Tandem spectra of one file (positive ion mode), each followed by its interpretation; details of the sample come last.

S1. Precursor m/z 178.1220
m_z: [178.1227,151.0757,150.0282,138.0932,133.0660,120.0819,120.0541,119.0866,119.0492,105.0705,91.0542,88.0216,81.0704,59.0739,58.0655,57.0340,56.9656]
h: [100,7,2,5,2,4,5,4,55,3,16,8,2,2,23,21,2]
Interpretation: Main product ions: 120.0819 C8H10N+, 119.0866 C9H11+, 119.0492 C8H7O+, 91.0542 C7H7+, 58.0655 C3H8N+, 57.0340 C3H5O+. The ion is C11H16NO+. Eluted at 271 s.
Chance of each structure for C11H16NO [M]+: (3-formylphenyl)methyl-trimethylazanium, C[N+](C)(C)Cc1cccc(C=O)c1: 23%; (2-formylphenyl)methyl-trimethylazanium, C[N+](C)(C)Cc1ccccc1C=O: 23%; trimethyl(phenacyl)azanium, C[N+](C)(C)CC(=O)c1ccccc1: 16%; (4-formylphenyl)methyl-trimethylazanium, C[N+](C)(C)Cc1ccc(C=O)cc1: 4%; other: 34%

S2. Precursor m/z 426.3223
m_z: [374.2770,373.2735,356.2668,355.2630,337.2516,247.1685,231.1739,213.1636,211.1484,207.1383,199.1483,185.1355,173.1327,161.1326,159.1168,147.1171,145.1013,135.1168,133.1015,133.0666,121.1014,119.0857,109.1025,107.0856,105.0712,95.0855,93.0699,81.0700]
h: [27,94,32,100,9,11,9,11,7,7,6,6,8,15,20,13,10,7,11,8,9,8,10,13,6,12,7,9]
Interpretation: Assigned ions: 373.2735 C24H37O3+, 355.2630 C24H35O2+, 161.1326 C12H17+, 159.1168 C12H15+. cholic acid, CC(CCC(=O)O)C1CCC2C3C(O)CC4CC(O)CCC4(C)C3CC(O)C12C or a close isomer (C24H40O5, [M+NH4]+). Likely class: Steroids and steroid derivatives. Eluted at 277 s.
Chance of each structure for C24H40O5 [M+NH4]+: cholic acid, CC(CCC(=O)O)C1CCC2C3C(O)CC4CC(O)CCC4(C)C3CC(O)C12C: 44%; Muricholic acid, CC(CCC(=O)O)C1CCC2C3C(O)C(O)C4CC(O)CCC4(C)C3CCC12C: 10%; CC(CCC(=O)O)C1C(O)CC2C3C(O)CC4CCCCC4(C)C3CC(O)C21C: 7%; CC(CCC(=O)O)C1CC(O)C2C3CCC4CC(O)CCC4(C)C3C(O)CC12C: 5%; 1,3,12-Trihydroxycholan-24-oic acid, CC(CCC(=O)O)C1CCC2C3CCC4CC(O)CC(O)C4(C)C3CC(O)C12C: 4%; other: 30%

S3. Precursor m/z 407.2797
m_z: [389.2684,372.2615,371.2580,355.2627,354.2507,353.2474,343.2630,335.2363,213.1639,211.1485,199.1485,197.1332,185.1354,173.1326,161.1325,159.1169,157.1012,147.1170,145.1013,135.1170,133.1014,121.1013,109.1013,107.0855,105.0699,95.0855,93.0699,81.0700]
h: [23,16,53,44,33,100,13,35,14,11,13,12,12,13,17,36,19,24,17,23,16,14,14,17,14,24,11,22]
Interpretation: Fragment formulas: 371.2580 C24H35O3+, 353.2474 C24H33O2+, 335.2363 C24H31O+, 159.1169 C12H15+, 147.1170 C11H15+, 95.0855 C7H11+. [M+H]+ of C24H38O5; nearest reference CC(CCC(=O)O)C1CCC2C3C(=O)C(O)C4CC(O)CCC4(C)C3CCC12C, or a close isomer. Eluted at 253 s.

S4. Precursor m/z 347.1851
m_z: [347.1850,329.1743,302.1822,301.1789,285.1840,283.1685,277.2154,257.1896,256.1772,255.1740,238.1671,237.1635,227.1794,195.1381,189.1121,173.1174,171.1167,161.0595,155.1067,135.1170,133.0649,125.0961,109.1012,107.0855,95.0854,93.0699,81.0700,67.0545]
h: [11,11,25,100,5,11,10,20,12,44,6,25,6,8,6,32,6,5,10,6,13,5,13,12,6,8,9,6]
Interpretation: Ion C20H27O5+, likely [M+H]+ of C20H26O5; structure open. Eluted at 233 s.

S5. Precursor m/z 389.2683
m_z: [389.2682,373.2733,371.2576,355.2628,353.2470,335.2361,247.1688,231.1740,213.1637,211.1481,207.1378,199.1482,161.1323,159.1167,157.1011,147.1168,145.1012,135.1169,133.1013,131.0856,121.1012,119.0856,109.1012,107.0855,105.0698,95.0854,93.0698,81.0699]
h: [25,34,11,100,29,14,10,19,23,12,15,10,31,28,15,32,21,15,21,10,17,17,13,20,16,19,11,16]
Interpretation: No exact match. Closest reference: Muricholic acid, CC(CCC(=O)O)C1CCC2C3C(O)C(O)C4CC(O)CCC4(C)C3CCC12C ([M+H-2H2O]+ 373.2737), shifted by +15.9949 (+O). That gives C24H37O4+. Reads as an extra oxygen (hydroxylated or oxidized form). The scaffold is a hypothesis. Eluted at 261 s.

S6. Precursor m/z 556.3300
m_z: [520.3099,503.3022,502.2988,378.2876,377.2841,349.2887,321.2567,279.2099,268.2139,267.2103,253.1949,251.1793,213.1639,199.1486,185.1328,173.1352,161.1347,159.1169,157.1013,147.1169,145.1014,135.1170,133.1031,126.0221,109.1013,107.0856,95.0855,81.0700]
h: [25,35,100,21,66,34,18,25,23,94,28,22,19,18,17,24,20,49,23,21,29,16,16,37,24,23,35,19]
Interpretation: Fragment formulas: 502.2988 C29H44NO4S+, 377.2841 C27H37O+, 267.2103 C20H27+, 159.1169 C12H15+, 126.0221 C2H8NO3S+, 95.0855 C7H11+. Ion C29H50NO7S+, likely [M+H]+ of C29H49NO7S; structure open. Likely class: Steroids and steroid derivatives. Eluted at 246 s.

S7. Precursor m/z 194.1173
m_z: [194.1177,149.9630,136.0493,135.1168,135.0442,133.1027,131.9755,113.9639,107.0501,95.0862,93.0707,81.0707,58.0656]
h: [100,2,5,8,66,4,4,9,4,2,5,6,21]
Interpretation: The ion is C11H16NO2+. Eluted at 277 s.
Chance of each structure for C11H16NO2 [M]+: (4-carboxyphenyl)methyl-trimethylazanium, C[N+](C)(C)Cc1ccc(C(=O)O)cc1: 30%; other: 70%

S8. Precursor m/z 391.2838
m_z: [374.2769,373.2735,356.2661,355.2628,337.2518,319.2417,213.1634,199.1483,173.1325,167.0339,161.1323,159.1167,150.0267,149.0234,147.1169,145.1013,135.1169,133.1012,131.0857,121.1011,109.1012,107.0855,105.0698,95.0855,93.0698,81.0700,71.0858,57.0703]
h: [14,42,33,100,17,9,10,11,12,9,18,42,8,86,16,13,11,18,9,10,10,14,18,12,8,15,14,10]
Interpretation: The ion is C24H39O4+. Likely class: Steroids and steroid derivatives. Eluted at 271 s.

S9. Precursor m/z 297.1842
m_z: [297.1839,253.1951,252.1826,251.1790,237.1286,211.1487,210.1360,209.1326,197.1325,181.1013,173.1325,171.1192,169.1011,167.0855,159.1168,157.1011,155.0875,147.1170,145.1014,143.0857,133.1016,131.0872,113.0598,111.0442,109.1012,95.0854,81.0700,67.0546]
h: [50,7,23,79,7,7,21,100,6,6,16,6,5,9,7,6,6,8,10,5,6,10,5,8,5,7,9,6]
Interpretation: Main product ions: 251.1790 C19H23+, 209.1326 C16H17+, 173.1325 C13H17+, 167.0855 C13H11+, 145.1014 C11H13+, 81.0700 C6H9+. Ion C20H25O2+, likely [M+H]+ of C20H24O2; structure open. Eluted at 237 s.
Chance of each structure for C20H24O2 [M+H]+: CC(C)c1ccc2c(c1)CCC1C3=C(CCC21C)C(=O)OC3: 44%; other: 56%

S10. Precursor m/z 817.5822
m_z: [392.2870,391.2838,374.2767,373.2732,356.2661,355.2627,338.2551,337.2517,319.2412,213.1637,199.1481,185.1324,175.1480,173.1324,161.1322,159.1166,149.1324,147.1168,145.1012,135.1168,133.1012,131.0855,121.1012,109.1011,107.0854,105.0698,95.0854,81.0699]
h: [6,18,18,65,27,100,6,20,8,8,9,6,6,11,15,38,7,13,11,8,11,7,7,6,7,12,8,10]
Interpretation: The ion is C48H81O10+. Likely class: Steroids and steroid derivatives. Eluted at 248 s.
Chance of each structure for C24H40O5 [2M+H]+: Muricholic acid, CC(CCC(=O)O)C1CCC2C3C(O)C(O)C4CC(O)CCC4(C)C3CCC12C: 30%; other: 70%

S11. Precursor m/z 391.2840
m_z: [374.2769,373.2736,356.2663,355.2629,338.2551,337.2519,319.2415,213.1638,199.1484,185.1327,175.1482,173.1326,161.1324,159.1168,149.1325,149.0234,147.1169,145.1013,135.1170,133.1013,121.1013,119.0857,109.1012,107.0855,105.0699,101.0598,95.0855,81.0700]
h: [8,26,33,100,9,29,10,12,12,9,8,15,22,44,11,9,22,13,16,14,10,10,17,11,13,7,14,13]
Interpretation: The ion is C24H39O4+. Likely class: Steroids and steroid derivatives. Eluted at 243 s.

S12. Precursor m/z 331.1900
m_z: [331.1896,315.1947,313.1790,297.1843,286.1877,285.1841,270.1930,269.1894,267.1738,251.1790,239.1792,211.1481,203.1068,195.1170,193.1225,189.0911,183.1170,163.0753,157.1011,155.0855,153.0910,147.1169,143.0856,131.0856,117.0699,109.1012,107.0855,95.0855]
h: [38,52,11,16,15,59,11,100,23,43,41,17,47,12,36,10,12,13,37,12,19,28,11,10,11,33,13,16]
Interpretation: Ion C20H27O4+, likely [M+H]+ of C20H26O4; structure open. Likely class: Prenol lipids. Eluted at 244 s.
Chance of each structure for C20H26O4 [M+H]+: CC(C(=O)O)c1ccc2c(c1)CCC1C(C)(C(=O)O)CCCC21C: 11%; 15-Hydroxy-7-oxodehydroabietic acid, CC(C)(O)c1ccc2c(c1)C(=O)CC1C(C)(C(=O)O)CCCC21C: 6%; other: 83%

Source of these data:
Source: Mus musculus
Acquired on: Q Exactive
Sample metadata: treatment: intermittent hypoxia and hypercapnia; health: obstructive sleep apnea model; method: RPLC positive mode Q Exactive; genotype: Ldlr knockout; time: age 11.5 weeks; medium: high-fat diet; material: feces
Title: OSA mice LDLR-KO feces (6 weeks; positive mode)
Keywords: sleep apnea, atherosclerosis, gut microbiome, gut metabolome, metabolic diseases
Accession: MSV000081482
